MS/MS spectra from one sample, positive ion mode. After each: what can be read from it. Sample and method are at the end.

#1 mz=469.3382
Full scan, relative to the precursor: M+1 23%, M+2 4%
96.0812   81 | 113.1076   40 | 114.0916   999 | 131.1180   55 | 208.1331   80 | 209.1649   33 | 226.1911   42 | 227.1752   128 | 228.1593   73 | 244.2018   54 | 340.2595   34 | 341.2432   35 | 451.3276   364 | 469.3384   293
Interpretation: C24H45N4O5+; most likely C24H44N4O5 as [M+H]+. No structure assigned. Likely class: Fatty Acyls. RT 125 s. Collision energy 35.
Peak formulas, by exact mass: m/z 469.3384 precursor; m/z 244.2018 C12H26N3O2+; m/z 228.1593 C12H22NO3+; m/z 227.1752 C12H23N2O2+; m/z 226.1911 C12H24N3O+; m/z 208.1331 C12H18NO2+; m/z 131.1180 C6H15N2O+; m/z 114.0916 C6H12NO+; m/z 96.0812 C6H10N+
Ranked candidates for C24H44N4O5 [M+H]+: CC(=O)CCCC(=O)NCCCCCC(=O)NCCCCCC(=O)NCCCCCC(N)=O (in silico), p=0.12; something else, p=0.88

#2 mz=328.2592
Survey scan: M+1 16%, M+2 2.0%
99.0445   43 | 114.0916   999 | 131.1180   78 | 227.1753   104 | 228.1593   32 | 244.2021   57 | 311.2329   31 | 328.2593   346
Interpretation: C17H34N3O3+; most likely C17H33N3O3 as [M+H]+. No structure assigned. RT 111 s. Collision energy 35.
Peak formulas, by exact mass: m/z 328.2593 precursor; m/z 244.2021 C12H26N3O2+ (C5H8O lost); m/z 227.1753 C12H23N2O2+; m/z 131.1180 C6H15N2O+; m/z 114.0916 C6H12NO+; m/z 99.0445 C5H7O2+
Ranked candidates for C17H33N3O3 [M+H]+: CCCCC(=O)NCCCCCC(=O)NCCCCCC(N)=O (in silico), p=0.15; something else, p=0.85

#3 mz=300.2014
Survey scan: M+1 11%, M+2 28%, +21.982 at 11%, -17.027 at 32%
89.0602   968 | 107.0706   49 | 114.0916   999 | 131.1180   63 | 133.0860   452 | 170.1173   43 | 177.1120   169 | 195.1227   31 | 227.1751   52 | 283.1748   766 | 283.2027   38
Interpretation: Composition C12H30NO7+; not identified further. RT 123 s. Collision energy 35.
Peak formulas, by exact mass: m/z 170.1173 C9H16NO2+; m/z 133.0860 C6H13O3+; m/z 107.0706 C4H11O3+; m/z 89.0602 C4H9O2+

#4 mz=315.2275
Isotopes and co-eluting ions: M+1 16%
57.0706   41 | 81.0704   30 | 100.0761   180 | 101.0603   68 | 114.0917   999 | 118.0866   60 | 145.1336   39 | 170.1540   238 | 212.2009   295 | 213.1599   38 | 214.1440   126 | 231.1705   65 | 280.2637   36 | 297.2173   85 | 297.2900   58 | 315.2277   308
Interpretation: C16H31N2O4+; most likely C16H30N2O4 as [M+H]+. No structure assigned. RT 125 s. Collision energy 35.
Peak formulas, by exact mass: m/z 315.2277 precursor; m/z 297.2173 C16H29N2O3+ (H2O lost); m/z 231.1705 C11H23N2O3+ (C5H8O lost); m/z 214.1440 C11H20NO3+; m/z 212.2009 C13H26NO+; m/z 170.1540 C10H20NO+; m/z 118.0866 C5H12NO2+; m/z 114.0917 C6H12NO+; m/z 101.0603 C5H9O2+; m/z 100.0761 C5H10NO+; m/z 57.0706 C4H9+

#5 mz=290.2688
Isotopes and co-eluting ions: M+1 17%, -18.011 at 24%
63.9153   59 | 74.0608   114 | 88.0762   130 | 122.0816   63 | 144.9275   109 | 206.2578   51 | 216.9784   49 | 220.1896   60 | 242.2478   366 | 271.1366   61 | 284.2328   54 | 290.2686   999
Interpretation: Composition C16H36NO3+; not identified further. RT 67 s. Collision energy 35.
Peak formulas, by exact mass: m/z 290.2686 precursor; m/z 242.2478 C15H32NO+ (CH4O2 lost); m/z 122.0816 C4H12NO3+; m/z 88.0762 C4H10NO+; m/z 74.0608 C3H8NO+

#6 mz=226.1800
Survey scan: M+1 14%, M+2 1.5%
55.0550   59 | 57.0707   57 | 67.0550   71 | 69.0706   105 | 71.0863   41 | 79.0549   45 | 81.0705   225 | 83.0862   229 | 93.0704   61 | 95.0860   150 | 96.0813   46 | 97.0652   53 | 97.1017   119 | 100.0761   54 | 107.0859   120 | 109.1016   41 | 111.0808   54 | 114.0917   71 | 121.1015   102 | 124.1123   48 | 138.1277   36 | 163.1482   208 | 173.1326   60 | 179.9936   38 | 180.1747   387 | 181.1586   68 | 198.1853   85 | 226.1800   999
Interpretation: Composition C13H24NO2+; not identified further. RT 123 s. Collision energy 35.
Peak formulas, by exact mass: m/z 226.1800 precursor; m/z 198.1853 C12H24NO+ (CO lost); m/z 181.1586 C12H21O+ (CH3NO lost); m/z 180.1747 C12H22N+ (CH2O2 lost); m/z 173.1326 C13H17+ (2 H2O + NH3 lost); m/z 163.1482 C12H19+ (CH5NO2 lost); m/z 138.1277 C9H16N+ (C4H8O2 lost); m/z 124.1123 C8H14N+; m/z 121.1015 C9H13+; m/z 114.0917 C6H12NO+; m/z 111.0808 C7H11O+; m/z 109.1016 C8H13+; m/z 107.0859 C8H11+; m/z 100.0761 C5H10NO+; m/z 97.1017 C7H13+; m/z 97.0652 C6H9O+; m/z 96.0813 C6H10N+; m/z 95.0860 C7H11+; m/z 93.0704 C7H9+; m/z 83.0862 C6H11+; m/z 81.0705 C6H9+; m/z 79.0549 C6H7+; m/z 71.0863 C5H11+; m/z 69.0706 C5H9+; m/z 67.0550 C5H7+; m/z 57.0707 C4H9+; m/z 55.0550 C4H7+

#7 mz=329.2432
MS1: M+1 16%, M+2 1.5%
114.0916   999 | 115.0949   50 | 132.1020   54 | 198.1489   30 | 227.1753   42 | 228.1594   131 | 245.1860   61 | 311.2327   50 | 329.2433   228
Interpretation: C17H33N2O4+; most likely C17H32N2O4 as [M+H]+. No structure assigned. Likely class: Fatty Acyls. RT 120 s. Collision energy 35.
Peak formulas, by exact mass: m/z 329.2433 precursor; m/z 245.1860 C12H25N2O3+ (C5H8O lost); m/z 228.1594 C12H22NO3+; m/z 227.1753 C12H23N2O2+; m/z 132.1020 C6H14NO2+; m/z 114.0916 C6H12NO+
Ranked candidates for C17H32N2O4 [M+H]+: CCCCC(=O)NCCCCCC(=O)NCCCCCC(=O)O (in silico), p=0.10; CC(C)CC(=O)NCCCCCC(=O)NCCCCCC(=O)O (in silico), p=0.05; something else, p=0.85

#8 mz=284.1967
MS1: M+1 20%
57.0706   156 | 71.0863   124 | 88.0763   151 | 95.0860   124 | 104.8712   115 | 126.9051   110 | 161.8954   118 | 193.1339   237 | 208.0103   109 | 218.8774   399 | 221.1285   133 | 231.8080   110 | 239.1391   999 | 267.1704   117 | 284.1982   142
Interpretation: Composition C14H26N3O3+; not identified further. RT 28 s. Collision energy 35.
Peak formulas, by exact mass: m/z 284.1982 precursor; m/z 267.1704 C14H23N2O3+ (NH3 lost); m/z 239.1391 C12H19N2O3+ (C2H7N lost); m/z 221.1285 C12H17N2O2+ (C2H9NO lost); m/z 193.1339 C11H17N2O+ (C3H9NO2 lost); m/z 95.0860 C7H11+; m/z 88.0763 C4H10NO+; m/z 71.0863 C5H11+; m/z 57.0706 C4H9+

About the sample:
Acquired on: Q Exactive
Study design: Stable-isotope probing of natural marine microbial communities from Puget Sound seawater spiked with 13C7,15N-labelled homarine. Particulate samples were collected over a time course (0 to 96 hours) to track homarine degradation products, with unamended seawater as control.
Method: HILIC positive mode DDA
Time: 0 hours
Setting: Puget Sound seawater, 8 m depth, summer
Dose: 90 nM
Material: marine particulate matter on filter
Treatment: 13C7,15N-labelled homarine
Latitude and longitude as deposited: 48.15 N, 123.01 W
Data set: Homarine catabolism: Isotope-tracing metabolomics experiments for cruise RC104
